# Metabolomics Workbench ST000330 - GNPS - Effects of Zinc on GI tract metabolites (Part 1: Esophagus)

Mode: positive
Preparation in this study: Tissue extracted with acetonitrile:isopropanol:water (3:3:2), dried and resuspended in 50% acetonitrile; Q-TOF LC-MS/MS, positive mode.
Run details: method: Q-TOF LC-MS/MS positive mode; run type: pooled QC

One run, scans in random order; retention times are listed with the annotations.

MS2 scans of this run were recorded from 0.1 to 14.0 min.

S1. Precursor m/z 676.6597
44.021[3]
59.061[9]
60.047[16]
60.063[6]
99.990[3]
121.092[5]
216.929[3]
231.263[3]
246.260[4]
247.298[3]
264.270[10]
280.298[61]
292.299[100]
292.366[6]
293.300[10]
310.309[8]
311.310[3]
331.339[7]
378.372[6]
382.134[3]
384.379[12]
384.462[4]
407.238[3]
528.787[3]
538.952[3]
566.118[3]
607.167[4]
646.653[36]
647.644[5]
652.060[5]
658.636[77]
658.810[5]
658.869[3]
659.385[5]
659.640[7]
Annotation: [M+H]+ of Cer 44:2;O2, C44H85NO3. (p = 0.93). RT 8.7 min.
Peaks: 378.372 C25H48NO+; 310.309 C20H40NO+; 292.299 C20H38N+; 280.298 C19H38N+

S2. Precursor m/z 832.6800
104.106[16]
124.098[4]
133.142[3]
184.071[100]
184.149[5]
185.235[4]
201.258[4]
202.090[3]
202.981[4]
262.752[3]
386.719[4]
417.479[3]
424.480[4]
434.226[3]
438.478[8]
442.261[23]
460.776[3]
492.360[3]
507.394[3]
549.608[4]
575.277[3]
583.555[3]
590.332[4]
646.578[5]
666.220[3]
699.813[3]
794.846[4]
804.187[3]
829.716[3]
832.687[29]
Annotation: Level 3: PC 39:0 | C47H94NO8P | [M+H]+. RT 7.9 min.
Peaks: 184.071 C9H12O4+•; 104.106 C5H14NO+

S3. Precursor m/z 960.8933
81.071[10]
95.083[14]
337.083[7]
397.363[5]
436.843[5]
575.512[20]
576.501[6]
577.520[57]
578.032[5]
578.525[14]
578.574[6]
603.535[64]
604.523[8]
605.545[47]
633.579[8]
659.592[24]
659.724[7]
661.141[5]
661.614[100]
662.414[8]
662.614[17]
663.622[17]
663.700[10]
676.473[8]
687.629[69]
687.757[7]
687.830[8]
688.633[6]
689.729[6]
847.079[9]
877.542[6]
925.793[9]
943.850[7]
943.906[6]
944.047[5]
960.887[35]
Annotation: Level 3: TG 58:2 | C61H114O6 | [M+NH4]+. Sum composition; the individual chains are not resolved. RT 11.9 min.
Peaks: 960.887 C61H118NO6+ precursor; 659.592 C43H79O4+; 633.579 C41H77O4+; 605.545 C39H73O4+

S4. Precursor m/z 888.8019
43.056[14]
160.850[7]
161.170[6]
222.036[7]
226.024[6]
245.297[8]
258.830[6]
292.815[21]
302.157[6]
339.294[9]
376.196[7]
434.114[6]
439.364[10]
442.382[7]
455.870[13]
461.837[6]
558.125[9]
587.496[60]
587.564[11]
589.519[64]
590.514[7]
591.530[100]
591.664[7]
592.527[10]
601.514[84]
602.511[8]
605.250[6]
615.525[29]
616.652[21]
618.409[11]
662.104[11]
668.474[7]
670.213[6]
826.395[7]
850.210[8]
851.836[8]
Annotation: [M+NH4]+ of TG 53:3, C56H102O6 (rule-based lipid annotation). RT 10.8 min.
Peaks: 602.511 C38H68NO4+; 601.514 C39H69O4+; 592.527 C37H70NO4+; 591.530 C38H71O4+; 302.157 C14H24NO6+

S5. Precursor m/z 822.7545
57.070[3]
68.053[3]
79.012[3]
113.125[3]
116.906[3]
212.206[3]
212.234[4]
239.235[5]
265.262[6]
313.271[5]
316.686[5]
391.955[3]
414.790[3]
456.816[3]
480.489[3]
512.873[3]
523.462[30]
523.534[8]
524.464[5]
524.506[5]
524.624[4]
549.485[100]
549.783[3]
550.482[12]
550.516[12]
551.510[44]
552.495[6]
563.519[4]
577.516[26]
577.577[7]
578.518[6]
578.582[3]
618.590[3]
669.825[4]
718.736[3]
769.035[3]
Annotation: Likely formula C51H96O6 ([M+NH4]+, ion C51H100NO6+). Class: Glycerolipids. (p = 0.99). RT 10.5 min.
Peaks: 577.516 C37H69O4+; 552.495 C34H66NO4+; 550.516 C35H68NO3+; 549.485 C35H65O4+; 313.271 C19H37O3+; 239.235 C16H31O+

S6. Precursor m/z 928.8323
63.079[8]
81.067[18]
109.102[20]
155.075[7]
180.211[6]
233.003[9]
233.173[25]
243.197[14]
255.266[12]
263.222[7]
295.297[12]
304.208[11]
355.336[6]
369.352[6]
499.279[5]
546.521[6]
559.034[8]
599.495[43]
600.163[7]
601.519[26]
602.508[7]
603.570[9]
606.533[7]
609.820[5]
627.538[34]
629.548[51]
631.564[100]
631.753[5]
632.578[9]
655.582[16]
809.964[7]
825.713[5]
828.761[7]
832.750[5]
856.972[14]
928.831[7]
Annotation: Composition C59H110NO6+; not identified further. (p = 1.00). RT 11.1 min.
Peaks: 928.831 C59H110NO6+ precursor; 832.750 C56H98NO3+ (loss of C3H12O3); 655.582 C40H79O6+; 632.578 C37H78NO6+; 631.564 C41H75O4+; 629.548 C41H73O4+; 546.521 C36H68NO2+; 295.297 C20H39O+; 255.266 C17H35O+; 243.197 C17H25N+•; 233.173 C12H25O4+

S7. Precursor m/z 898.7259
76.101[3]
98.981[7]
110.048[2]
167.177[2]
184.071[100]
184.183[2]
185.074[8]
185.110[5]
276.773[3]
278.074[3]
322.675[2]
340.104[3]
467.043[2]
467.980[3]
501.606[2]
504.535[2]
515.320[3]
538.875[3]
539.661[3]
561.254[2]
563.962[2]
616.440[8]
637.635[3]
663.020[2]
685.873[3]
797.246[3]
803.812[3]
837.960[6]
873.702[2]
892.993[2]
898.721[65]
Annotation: [M+H]+ of PC 44:2, C52H100NO8P (rule-based lipid annotation). RT 8.2 min.

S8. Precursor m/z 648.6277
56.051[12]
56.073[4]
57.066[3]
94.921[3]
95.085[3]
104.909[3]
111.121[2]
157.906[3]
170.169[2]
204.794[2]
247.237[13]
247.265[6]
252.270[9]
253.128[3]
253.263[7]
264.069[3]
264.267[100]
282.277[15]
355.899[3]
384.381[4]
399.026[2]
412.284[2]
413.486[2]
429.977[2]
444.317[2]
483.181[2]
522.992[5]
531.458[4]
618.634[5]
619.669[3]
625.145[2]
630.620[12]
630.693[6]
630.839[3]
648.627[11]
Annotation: Head-group and chain ions give ceramide: Cer 18:1;O2/24:1, C42H81NO3, [M+H]+. Double-bond positions are not determined. RT 8.2 min.
Peaks: 648.627 C42H82NO3+ precursor; 384.381 C24H50NO2+; 282.277 C18H36NO+; 264.267 C18H34N+

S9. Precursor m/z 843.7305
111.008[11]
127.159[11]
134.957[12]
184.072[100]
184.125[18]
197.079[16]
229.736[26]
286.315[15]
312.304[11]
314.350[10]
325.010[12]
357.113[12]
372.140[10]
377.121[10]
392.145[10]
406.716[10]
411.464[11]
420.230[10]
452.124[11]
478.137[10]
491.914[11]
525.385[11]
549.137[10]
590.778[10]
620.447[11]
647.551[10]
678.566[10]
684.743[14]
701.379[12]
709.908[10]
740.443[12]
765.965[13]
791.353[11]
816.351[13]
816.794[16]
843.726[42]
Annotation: Lipid: SM 44:1;O2 (C49H99N2O6P, [M+H]+). RT 8.3 min.
Peaks: 843.726 C49H100N2O6P+ precursor; 411.464 C27H59N2+; 184.072 C5H15NO4P+

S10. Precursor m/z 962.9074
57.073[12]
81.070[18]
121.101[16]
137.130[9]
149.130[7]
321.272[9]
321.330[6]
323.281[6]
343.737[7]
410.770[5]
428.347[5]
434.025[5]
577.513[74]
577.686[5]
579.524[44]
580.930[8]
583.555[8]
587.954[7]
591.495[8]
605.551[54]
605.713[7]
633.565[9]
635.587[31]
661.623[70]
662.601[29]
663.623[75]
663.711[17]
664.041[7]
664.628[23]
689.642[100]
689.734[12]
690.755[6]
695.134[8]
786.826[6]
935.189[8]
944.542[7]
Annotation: Lipid: TG 58:1 (C61H116O6, [M+NH4]+). Only the total of carbons and double bonds is known. RT 12.0 min.
Peaks: 689.642 C45H85O4+; 663.623 C43H83O4+; 121.101 C9H13+; 81.070 C6H9+

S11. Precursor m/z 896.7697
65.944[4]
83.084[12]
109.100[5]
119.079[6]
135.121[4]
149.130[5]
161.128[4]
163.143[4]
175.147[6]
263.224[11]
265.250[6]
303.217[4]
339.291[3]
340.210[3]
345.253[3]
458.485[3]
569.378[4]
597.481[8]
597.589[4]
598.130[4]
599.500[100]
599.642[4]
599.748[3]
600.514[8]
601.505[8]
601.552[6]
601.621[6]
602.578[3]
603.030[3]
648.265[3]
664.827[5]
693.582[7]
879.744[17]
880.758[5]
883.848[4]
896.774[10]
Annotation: Lipid: TG 54:6 (C57H98O6, [M+NH4]+). Only the total of carbons and double bonds is known. RT 10.0 min.
Peaks: 896.774 C57H102NO6+ precursor; 601.552 C40H73O3+; 599.500 C39H67O4+; 265.250 C18H33O+; 175.147 C13H19+; 109.100 C8H13+; 83.084 C6H11+

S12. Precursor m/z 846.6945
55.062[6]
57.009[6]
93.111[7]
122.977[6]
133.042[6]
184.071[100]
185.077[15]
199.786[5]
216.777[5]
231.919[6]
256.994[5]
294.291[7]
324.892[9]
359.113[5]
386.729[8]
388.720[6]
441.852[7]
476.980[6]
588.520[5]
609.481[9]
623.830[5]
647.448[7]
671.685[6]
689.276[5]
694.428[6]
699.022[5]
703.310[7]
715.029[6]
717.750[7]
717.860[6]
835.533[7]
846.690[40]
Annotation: PC 40:0, C48H96NO8P, [M+H]+; phosphatidylcholine by its class-specific fragments. Only the total of carbons and double bonds is known. RT 8.3 min.
Peaks: 846.690 C48H97NO8P+ precursor; 609.481 C33H70O7P+; 184.071 C9H12O4+•

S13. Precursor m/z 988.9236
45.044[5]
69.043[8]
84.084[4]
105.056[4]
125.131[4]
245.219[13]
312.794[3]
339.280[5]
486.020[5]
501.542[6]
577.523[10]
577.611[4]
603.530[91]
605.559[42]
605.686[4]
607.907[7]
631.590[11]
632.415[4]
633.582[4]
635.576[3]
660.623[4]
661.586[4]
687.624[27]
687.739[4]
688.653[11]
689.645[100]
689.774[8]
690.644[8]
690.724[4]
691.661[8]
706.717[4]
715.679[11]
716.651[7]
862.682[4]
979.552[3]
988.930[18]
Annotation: [M+NH4]+ of TG 60:2, C63H118O6 (rule-based lipid annotation). Only the total of carbons and double bonds is known. RT 12.0 min.
Peaks: 988.930 C63H122NO6+ precursor; 716.651 C46H86NO4+; 687.624 C45H83O4+; 603.530 C39H71O4+

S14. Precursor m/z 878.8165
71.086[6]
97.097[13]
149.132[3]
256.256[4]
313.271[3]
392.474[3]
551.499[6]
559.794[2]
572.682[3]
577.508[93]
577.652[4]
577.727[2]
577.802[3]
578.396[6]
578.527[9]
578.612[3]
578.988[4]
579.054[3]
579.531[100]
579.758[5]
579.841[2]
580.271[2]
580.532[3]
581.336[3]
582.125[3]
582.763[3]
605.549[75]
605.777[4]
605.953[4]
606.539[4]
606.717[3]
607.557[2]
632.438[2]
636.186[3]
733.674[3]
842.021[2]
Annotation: Lipid: TG 52:1 (C55H104O6, [M+NH4]+). RT 11.3 min.
Peaks: 605.549 C39H73O4+; 579.531 C37H71O4+; 551.499 C35H67O4+; 71.086 C5H11+

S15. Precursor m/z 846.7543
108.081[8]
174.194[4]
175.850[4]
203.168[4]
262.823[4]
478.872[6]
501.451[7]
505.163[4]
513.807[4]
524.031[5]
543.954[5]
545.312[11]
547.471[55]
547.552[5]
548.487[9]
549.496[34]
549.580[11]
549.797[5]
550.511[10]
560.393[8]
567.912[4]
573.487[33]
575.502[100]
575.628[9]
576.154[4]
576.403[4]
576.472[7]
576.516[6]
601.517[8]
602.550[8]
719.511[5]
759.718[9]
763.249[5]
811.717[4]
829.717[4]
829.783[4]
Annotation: triacylglycerol; TG 50:3; C53H96O6; [M+NH4]+. RT 10.1 min.
Peaks: 759.718 C50H95O4+ (loss of C3H5NO2); 601.517 C39H69O4+; 576.516 C33H70NO6+; 548.487 C31H66NO6+; 547.471 C35H63O4+; 108.081 C7H10N+

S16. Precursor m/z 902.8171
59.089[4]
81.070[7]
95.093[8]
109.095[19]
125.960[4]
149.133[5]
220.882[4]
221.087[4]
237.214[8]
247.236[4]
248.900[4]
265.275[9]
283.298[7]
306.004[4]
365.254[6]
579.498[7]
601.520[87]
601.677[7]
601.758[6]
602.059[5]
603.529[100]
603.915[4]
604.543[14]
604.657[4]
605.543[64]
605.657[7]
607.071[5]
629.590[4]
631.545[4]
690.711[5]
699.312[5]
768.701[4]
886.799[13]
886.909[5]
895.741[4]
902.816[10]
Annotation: triacylglycerol; TG 54:3; C57H104O6; [M+NH4]+. Only the total of carbons and double bonds is known. RT 11.1 min.
Peaks: 902.816 C57H108NO6+ precursor; 768.701 C47H94NO6+; 605.657 C42H85O+; 283.298 C19H39O+; 81.070 C6H9+

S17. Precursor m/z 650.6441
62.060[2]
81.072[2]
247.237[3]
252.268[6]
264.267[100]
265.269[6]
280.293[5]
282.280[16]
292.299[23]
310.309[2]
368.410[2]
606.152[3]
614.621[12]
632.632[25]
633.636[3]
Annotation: Tentative: Cer 18:1;O2/24:0 (C42H83NO3, [M+H]+). Double-bond positions are not determined. RT 8.4 min.
Peaks: 632.632 C42H82NO2+ (loss of H2O); 614.621 C42H80NO+ (loss of 2 H2O); 264.267 C18H34N+; 252.268 C17H34N+

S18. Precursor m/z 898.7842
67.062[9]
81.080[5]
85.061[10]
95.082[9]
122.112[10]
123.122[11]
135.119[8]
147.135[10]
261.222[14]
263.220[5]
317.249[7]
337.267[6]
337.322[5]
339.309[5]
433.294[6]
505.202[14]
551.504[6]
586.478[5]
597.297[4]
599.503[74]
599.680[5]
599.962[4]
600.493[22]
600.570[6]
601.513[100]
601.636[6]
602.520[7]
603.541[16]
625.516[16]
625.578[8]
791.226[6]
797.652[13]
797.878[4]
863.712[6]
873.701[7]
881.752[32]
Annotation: [M+NH4]+ of TG 54:5, C57H100O6 (rule-based lipid annotation). RT 10.4 min.
Peaks: 881.752 C57H101O6+ (loss of NH3); 625.516 C41H69O4+; 600.570 C40H74NO2+; 586.478 C37H64NO4+; 263.220 C14H31O4+
